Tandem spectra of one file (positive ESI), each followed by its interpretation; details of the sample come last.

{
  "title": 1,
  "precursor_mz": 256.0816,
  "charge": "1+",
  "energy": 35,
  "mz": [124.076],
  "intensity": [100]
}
Ion formula C11H14NO6+; adduct and structure open. Confidence 0.93. RT = 428 s

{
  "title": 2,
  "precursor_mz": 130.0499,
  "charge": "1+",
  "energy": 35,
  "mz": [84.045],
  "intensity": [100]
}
Ion formula C5H8NO3+; adduct and structure open. Confidence 1.00. RT = 368 s.
Candidates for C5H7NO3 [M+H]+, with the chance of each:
- Pyroglutamic acid, O=C1CCC(C(=O)O)N1 (26%)
- something else (74%)

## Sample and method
Listed for the study as a whole: Physcomitrium patens, blank sample
Instrument: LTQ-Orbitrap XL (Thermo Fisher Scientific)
Sample: tissue: gametophore; strain: Gransden; organism: Physcomitrium patens; treatment: 18O treatment
Dataset: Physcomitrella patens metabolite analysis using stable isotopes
